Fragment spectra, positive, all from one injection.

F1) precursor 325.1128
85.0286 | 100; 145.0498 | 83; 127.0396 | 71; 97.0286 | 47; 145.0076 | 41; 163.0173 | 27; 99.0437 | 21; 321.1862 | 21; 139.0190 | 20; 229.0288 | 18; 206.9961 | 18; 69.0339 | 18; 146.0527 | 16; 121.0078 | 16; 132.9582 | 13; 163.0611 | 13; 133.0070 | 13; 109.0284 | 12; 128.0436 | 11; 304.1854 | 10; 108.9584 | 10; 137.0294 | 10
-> The ion is C12H21O10+. RT 2.1 min.
Assigned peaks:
- m/z 69.0339 C4H5O+
- m/z 85.0286 C4H5O2+
- m/z 97.0286 C5H5O2+
- m/z 99.0437 C5H7O2+
- m/z 109.0284 C6H5O2+
- m/z 127.0396 C6H7O3+
- m/z 145.0498 C6H9O4+
- m/z 163.0611 C6H11O5+

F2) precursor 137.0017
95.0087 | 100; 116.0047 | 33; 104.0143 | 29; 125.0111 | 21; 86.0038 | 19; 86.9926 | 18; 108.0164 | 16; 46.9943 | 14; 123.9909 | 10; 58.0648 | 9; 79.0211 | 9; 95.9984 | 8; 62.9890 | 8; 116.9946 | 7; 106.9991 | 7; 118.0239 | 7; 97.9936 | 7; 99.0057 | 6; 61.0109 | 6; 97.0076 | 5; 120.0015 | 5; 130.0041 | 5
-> Unknown. RT 2.5 min.

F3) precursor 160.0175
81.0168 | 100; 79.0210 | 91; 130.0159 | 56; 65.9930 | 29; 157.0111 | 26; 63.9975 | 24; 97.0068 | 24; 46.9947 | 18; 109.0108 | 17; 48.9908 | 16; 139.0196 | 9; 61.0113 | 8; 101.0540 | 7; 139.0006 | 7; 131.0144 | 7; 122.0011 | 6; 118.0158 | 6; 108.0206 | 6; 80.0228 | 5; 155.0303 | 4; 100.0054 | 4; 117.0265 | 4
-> Not annotated. RT 2.6 min.

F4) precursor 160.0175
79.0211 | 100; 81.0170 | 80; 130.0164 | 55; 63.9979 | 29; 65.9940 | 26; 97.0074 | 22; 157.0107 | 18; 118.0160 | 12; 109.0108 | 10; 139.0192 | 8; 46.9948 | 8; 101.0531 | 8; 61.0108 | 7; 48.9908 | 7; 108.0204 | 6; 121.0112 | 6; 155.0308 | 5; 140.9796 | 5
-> No annotation. RT 2.7 min.

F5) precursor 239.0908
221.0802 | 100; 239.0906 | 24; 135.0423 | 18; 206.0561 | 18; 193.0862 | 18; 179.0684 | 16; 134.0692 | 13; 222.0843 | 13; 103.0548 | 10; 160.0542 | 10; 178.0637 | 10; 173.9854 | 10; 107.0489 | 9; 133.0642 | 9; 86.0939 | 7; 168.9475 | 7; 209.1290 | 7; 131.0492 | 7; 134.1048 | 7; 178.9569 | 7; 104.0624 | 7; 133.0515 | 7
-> The ion is C12H15O5+. RT 2.9 min.
Assigned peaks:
- m/z 103.0548 C8H7+
- m/z 107.0489 C7H7O+
- m/z 131.0492 C9H7O+
- m/z 133.0642 C9H9O+
- m/z 193.0862 C11H13O3+
- m/z 221.0802 C12H13O4+
- m/z 239.0906 C12H15O5+ precursor

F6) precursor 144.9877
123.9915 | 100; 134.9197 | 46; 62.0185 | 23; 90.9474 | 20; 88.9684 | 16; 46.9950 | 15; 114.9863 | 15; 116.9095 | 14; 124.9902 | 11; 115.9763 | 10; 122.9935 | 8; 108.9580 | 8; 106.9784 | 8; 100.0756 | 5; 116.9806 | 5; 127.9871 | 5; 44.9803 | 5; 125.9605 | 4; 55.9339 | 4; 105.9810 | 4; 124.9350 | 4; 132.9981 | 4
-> No confident match or formula. RT 3.0 min.

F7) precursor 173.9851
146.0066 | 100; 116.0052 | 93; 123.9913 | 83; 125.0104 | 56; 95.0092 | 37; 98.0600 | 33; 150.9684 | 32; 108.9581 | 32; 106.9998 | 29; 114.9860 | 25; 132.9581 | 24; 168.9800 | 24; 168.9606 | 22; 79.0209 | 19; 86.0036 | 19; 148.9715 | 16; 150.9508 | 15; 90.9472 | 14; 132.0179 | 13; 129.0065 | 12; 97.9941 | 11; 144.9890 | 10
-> Unassigned. RT 3.2 min.

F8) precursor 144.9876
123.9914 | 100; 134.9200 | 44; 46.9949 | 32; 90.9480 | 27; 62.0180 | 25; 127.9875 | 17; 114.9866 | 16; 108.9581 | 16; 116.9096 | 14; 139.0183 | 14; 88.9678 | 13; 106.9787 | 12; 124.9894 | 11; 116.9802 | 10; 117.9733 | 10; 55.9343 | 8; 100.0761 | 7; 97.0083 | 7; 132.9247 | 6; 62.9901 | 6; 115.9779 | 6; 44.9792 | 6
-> No annotation. RT 3.3 min.

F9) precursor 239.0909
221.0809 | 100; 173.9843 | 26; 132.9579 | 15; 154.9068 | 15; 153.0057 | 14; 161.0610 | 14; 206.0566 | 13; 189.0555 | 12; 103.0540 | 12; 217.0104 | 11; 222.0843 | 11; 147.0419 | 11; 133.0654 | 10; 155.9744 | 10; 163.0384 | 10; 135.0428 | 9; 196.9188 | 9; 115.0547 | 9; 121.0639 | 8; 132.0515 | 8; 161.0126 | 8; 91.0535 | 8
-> C12H15O5+; most likely C12H14O5 as [M+H]+. No structure assigned. RT 3.6 min.
Ranked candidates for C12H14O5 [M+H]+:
- COc1cc2c(c(O)c1OC)C(=O)OC(C)C2: 0.05
- COc1cc2c(c(OC)c1O)C(=O)OC(C)C2 (in silico): 0.05
- not listed: 0.90
Assigned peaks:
- m/z 91.0535 C7H7+
- m/z 103.0540 C8H7+
- m/z 115.0547 C9H7+
- m/z 121.0639 C8H9O+
- m/z 133.0654 C9H9O+
- m/z 163.0384 C9H7O3+
- m/z 189.0555 C11H9O3+
- m/z 206.0566 C11H10O4+•
- m/z 221.0809 C12H13O4+

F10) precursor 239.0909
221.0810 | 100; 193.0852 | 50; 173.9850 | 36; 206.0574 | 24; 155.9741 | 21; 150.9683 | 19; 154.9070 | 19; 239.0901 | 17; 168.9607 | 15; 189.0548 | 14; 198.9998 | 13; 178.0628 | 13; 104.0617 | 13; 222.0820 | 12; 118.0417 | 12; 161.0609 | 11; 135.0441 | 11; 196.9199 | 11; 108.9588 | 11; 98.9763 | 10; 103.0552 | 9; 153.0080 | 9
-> C12H15O5+; most likely C12H14O5 as [M+H]+. No structure assigned. RT 4.0 min.
Ranked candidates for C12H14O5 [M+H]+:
- COc1cc2c(c(O)c1OC)C(=O)OC(C)C2: 0.05
- COc1cc2c(c(OC)c1O)C(=O)OC(C)C2 (in silico): 0.05
- not listed: 0.90
Assigned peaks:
- m/z 103.0552 C8H7+
- m/z 104.0617 C8H8+•
- m/z 118.0417 C8H6O+•
- m/z 135.0441 C8H7O2+
- m/z 178.0628 C10H10O3+•
- m/z 189.0548 C11H9O3+
- m/z 193.0852 C11H13O3+
- m/z 206.0574 C11H10O4+•
- m/z 221.0810 C12H13O4+
- m/z 239.0901 C12H15O5+ precursor

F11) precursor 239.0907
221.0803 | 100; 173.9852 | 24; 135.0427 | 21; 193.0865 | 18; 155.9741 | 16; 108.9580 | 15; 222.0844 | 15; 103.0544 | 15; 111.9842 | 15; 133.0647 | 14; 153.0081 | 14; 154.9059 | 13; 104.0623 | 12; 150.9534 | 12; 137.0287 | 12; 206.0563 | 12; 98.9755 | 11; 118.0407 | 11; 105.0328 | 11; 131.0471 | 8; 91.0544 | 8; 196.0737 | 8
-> The ion is C12H15O5+. RT 4.0 min.
Assigned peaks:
- m/z 91.0544 C7H7+
- m/z 103.0544 C8H7+
- m/z 104.0623 C8H8+•
- m/z 105.0328 C7H5O+
- m/z 118.0407 C8H6O+•
- m/z 133.0647 C9H9O+
- m/z 193.0865 C11H13O3+
- m/z 221.0803 C12H13O4+

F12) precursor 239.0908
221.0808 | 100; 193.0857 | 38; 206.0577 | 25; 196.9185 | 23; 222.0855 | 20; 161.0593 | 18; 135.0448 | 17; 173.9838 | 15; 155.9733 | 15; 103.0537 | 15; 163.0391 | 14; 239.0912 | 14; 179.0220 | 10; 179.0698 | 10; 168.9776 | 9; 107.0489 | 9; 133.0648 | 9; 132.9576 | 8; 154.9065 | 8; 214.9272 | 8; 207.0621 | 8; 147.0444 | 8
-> The ion is C12H15O5+. RT 4.1 min.
Assigned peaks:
- m/z 103.0537 C8H7+
- m/z 107.0489 C7H7O+
- m/z 133.0648 C9H9O+
- m/z 135.0448 C8H7O2+
- m/z 147.0444 C9H7O2+
- m/z 161.0593 C10H9O2+
- m/z 163.0391 C9H7O3+
- m/z 179.0698 C10H11O3+
- m/z 193.0857 C11H13O3+
- m/z 206.0577 C11H10O4+•
- m/z 221.0808 C12H13O4+
- m/z 239.0912 C12H15O5+ precursor

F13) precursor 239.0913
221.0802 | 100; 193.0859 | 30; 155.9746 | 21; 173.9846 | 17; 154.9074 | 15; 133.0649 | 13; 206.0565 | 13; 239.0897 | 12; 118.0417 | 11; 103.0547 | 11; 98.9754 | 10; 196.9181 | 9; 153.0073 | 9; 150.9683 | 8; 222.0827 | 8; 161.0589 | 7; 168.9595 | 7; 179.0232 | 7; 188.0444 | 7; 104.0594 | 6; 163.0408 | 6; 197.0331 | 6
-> C12H15O5+; most likely C12H14O5 as [M+H]+. No structure assigned. RT 4.1 min.
Ranked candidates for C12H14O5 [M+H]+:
- COc1cc2c(c(O)c1OC)C(=O)OC(C)C2: 0.05
- COc1cc2c(c(OC)c1O)C(=O)OC(C)C2 (in silico): 0.05
- not listed: 0.90
Assigned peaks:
- m/z 103.0547 C8H7+
- m/z 118.0417 C8H6O+•
- m/z 133.0649 C9H9O+
- m/z 161.0589 C10H9O2+
- m/z 193.0859 C11H13O3+
- m/z 206.0565 C11H10O4+•
- m/z 221.0802 C12H13O4+
- m/z 239.0897 C12H15O5+ precursor

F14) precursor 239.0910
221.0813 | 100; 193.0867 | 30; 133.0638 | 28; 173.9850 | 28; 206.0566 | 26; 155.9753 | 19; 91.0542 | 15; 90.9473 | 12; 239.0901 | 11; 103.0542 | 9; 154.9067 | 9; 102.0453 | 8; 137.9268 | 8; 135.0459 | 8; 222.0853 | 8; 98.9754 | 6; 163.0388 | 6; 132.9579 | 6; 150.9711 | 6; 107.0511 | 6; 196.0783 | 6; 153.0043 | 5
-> C12H15O5+; most likely C12H14O5 as [M+H]+. No structure assigned. RT 4.2 min.
Ranked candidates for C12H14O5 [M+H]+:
- COc1cc2c(c(O)c1OC)C(=O)OC(C)C2: 0.05
- COc1cc2c(c(OC)c1O)C(=O)OC(C)C2 (in silico): 0.05
- not listed: 0.90
Assigned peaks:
- m/z 91.0542 C7H7+
- m/z 103.0542 C8H7+
- m/z 163.0388 C9H7O3+
- m/z 193.0867 C11H13O3+
- m/z 206.0566 C11H10O4+•
- m/z 221.0813 C12H13O4+
- m/z 239.0901 C12H15O5+ precursor

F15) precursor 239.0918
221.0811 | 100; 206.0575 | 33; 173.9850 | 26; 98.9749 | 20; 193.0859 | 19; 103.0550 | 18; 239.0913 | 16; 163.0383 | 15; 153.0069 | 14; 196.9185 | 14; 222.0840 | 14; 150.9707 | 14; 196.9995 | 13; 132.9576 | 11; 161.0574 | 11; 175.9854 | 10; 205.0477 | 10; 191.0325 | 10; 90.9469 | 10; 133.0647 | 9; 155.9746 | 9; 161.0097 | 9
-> C12H15O5+; most likely C12H14O5 as [M+H]+. No structure assigned. RT 4.2 min.
Ranked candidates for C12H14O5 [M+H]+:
- COc1cc2c(c(O)c1OC)C(=O)OC(C)C2: 0.05
- COc1cc2c(c(OC)c1O)C(=O)OC(C)C2 (in silico): 0.05
- not listed: 0.90
Assigned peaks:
- m/z 103.0550 C8H7+
- m/z 133.0647 C9H9O+
- m/z 163.0383 C9H7O3+
- m/z 193.0859 C11H13O3+
- m/z 206.0575 C11H10O4+•
- m/z 221.0811 C12H13O4+
- m/z 239.0913 C12H15O5+ precursor

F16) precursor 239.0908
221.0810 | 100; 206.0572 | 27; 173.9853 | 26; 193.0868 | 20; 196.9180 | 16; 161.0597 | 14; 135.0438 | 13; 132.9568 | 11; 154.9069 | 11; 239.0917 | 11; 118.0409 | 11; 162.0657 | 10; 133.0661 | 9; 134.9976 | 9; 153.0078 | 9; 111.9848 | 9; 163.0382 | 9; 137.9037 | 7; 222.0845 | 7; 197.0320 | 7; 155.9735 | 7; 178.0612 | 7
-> C12H15O5+; most likely C12H14O5 as [M+H]+. No structure assigned. RT 4.3 min.
Ranked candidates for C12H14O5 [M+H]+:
- COc1cc2c(c(O)c1OC)C(=O)OC(C)C2: 0.05
- COc1cc2c(c(OC)c1O)C(=O)OC(C)C2 (in silico): 0.05
- not listed: 0.90
Assigned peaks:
- m/z 118.0409 C8H6O+•
- m/z 135.0438 C8H7O2+
- m/z 161.0597 C10H9O2+
- m/z 163.0382 C9H7O3+
- m/z 193.0868 C11H13O3+
- m/z 206.0572 C11H10O4+•
- m/z 221.0810 C12H13O4+
- m/z 239.0917 C12H15O5+ precursor

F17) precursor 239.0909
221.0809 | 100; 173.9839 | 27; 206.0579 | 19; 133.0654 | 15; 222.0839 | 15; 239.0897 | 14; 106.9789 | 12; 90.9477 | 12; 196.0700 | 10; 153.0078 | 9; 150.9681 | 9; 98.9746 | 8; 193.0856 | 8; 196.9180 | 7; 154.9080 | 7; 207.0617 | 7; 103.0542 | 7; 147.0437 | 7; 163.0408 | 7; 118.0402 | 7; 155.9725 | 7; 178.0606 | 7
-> C12H15O5+; most likely C12H14O5 as [M+H]+. No structure assigned. RT 4.3 min.
Ranked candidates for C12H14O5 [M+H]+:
- COc1cc2c(c(O)c1OC)C(=O)OC(C)C2: 0.05
- COc1cc2c(c(OC)c1O)C(=O)OC(C)C2 (in silico): 0.05
- not listed: 0.90
Assigned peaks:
- m/z 103.0542 C8H7+
- m/z 133.0654 C9H9O+
- m/z 147.0437 C9H7O2+
- m/z 193.0856 C11H13O3+
- m/z 206.0579 C11H10O4+•
- m/z 221.0809 C12H13O4+
- m/z 239.0897 C12H15O5+ precursor

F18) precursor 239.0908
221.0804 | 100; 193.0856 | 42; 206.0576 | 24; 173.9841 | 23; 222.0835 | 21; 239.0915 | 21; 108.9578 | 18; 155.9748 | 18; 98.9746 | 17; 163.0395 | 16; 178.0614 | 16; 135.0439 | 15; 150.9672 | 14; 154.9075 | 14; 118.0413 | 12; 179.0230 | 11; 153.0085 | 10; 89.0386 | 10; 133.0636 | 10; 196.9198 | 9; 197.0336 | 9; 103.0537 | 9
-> C12H15O5+; most likely C12H14O5 as [M+H]+. No structure assigned. RT 4.3 min.
Ranked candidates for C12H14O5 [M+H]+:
- COc1cc2c(c(O)c1OC)C(=O)OC(C)C2: 0.05
- COc1cc2c(c(OC)c1O)C(=O)OC(C)C2 (in silico): 0.05
- not listed: 0.90
Assigned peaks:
- m/z 89.0386 C7H5+
- m/z 103.0537 C8H7+
- m/z 118.0413 C8H6O+•
- m/z 135.0439 C8H7O2+
- m/z 163.0395 C9H7O3+
- m/z 193.0856 C11H13O3+
- m/z 206.0576 C11H10O4+•
- m/z 221.0804 C12H13O4+
- m/z 239.0915 C12H15O5+ precursor

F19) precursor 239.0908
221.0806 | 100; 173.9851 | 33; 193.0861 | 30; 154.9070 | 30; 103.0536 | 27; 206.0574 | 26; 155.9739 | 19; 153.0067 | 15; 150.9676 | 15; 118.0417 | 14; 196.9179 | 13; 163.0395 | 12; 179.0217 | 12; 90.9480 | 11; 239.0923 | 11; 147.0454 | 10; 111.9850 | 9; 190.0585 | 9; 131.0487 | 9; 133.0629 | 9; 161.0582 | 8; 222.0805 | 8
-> C12H15O5+; most likely C12H14O5 as [M+H]+. No structure assigned. RT 4.4 min.
Ranked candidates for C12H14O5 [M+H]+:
- COc1cc2c(c(O)c1OC)C(=O)OC(C)C2: 0.05
- COc1cc2c(c(OC)c1O)C(=O)OC(C)C2 (in silico): 0.05
- not listed: 0.90
Assigned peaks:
- m/z 103.0536 C8H7+
- m/z 118.0417 C8H6O+•
- m/z 131.0487 C9H7O+
- m/z 163.0395 C9H7O3+
- m/z 193.0861 C11H13O3+
- m/z 206.0574 C11H10O4+•
- m/z 221.0806 C12H13O4+
- m/z 239.0923 C12H15O5+ precursor

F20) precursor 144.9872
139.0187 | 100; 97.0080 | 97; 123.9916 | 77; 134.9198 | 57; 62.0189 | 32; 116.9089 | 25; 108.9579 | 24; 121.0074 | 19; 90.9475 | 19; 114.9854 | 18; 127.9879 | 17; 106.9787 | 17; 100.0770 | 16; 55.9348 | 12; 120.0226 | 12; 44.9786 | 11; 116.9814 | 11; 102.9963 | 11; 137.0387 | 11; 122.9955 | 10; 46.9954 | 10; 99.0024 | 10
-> No annotation. RT 4.4 min.

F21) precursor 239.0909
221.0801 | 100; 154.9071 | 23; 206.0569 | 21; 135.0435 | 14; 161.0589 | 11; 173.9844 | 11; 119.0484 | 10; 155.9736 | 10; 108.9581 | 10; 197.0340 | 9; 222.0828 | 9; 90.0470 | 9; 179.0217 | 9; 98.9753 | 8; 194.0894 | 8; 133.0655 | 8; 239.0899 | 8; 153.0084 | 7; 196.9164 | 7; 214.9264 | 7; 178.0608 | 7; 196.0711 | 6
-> The ion is C12H15O5+. RT 4.4 min.
Assigned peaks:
- m/z 119.0484 C8H7O+
- m/z 133.0655 C9H9O+
- m/z 135.0435 C8H7O2+
- m/z 161.0589 C10H9O2+
- m/z 206.0569 C11H10O4+•
- m/z 221.0801 C12H13O4+
- m/z 239.0899 C12H15O5+ precursor

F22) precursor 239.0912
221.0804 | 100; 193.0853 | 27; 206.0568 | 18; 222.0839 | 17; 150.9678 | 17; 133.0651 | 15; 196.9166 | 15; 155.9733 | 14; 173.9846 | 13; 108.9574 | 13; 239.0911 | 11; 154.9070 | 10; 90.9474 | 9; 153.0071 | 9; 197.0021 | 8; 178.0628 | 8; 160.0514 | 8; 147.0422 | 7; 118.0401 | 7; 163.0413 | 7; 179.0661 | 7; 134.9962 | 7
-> C12H15O5+; most likely C12H14O5 as [M+H]+. No structure assigned. RT 4.7 min.
Ranked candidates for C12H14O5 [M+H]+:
- COc1cc2c(c(O)c1OC)C(=O)OC(C)C2: 0.05
- COc1cc2c(c(OC)c1O)C(=O)OC(C)C2 (in silico): 0.05
- not listed: 0.90
Assigned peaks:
- m/z 133.0651 C9H9O+
- m/z 193.0853 C11H13O3+
- m/z 206.0568 C11H10O4+•
- m/z 221.0804 C12H13O4+
- m/z 239.0911 C12H15O5+ precursor

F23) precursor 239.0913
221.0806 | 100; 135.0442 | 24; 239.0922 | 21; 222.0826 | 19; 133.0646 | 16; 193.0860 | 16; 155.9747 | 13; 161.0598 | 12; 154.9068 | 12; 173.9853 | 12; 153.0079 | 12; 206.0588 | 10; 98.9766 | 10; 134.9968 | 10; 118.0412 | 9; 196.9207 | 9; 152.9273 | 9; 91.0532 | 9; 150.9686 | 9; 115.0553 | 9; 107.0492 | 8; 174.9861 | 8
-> C12H15O5+; most likely C12H14O5 as [M+H]+. No structure assigned. RT 4.7 min.
Ranked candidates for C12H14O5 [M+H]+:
- COc1cc2c(c(O)c1OC)C(=O)OC(C)C2: 0.05
- COc1cc2c(c(OC)c1O)C(=O)OC(C)C2 (in silico): 0.05
- not listed: 0.90
Assigned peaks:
- m/z 107.0492 C7H7O+
- m/z 133.0646 C9H9O+
- m/z 135.0442 C8H7O2+
- m/z 161.0598 C10H9O2+
- m/z 193.0860 C11H13O3+
- m/z 221.0806 C12H13O4+
- m/z 239.0922 C12H15O5+ precursor

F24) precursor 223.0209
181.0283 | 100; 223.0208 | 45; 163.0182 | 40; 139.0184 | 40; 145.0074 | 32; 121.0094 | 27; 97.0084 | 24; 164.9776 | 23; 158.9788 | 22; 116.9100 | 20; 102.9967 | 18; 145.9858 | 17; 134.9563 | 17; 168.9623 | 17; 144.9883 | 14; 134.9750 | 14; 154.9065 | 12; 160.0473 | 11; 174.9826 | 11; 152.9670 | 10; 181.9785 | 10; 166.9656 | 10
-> Unknown. RT 4.7 min.

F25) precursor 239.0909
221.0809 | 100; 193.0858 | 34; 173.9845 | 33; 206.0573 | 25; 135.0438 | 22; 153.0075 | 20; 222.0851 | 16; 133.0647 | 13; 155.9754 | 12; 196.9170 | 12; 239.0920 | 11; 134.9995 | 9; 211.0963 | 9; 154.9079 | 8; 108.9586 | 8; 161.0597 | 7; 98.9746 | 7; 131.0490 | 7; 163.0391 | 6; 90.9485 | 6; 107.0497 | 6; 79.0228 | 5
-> C12H15O5+; most likely C12H14O5 as [M+H]+. No structure assigned. RT 4.7 min.
Ranked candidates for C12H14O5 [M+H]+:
- COc1cc2c(c(O)c1OC)C(=O)OC(C)C2: 0.05
- COc1cc2c(c(OC)c1O)C(=O)OC(C)C2 (in silico): 0.05
- not listed: 0.90
Assigned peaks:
- m/z 107.0497 C7H7O+
- m/z 131.0490 C9H7O+
- m/z 133.0647 C9H9O+
- m/z 135.0438 C8H7O2+
- m/z 161.0597 C10H9O2+
- m/z 163.0391 C9H7O3+
- m/z 193.0858 C11H13O3+
- m/z 206.0573 C11H10O4+•
- m/z 211.0963 C11H15O4+
- m/z 221.0809 C12H13O4+
- m/z 239.0920 C12H15O5+ precursor

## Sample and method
Sample origin: Stereospermum acuminatissimum
Study design: Dereplication of iridoid-type compounds in an extract of Stereospermum acuminatissimum using GNPS molecular networking.
Study: extraction of irridoids from stereospermum genus.
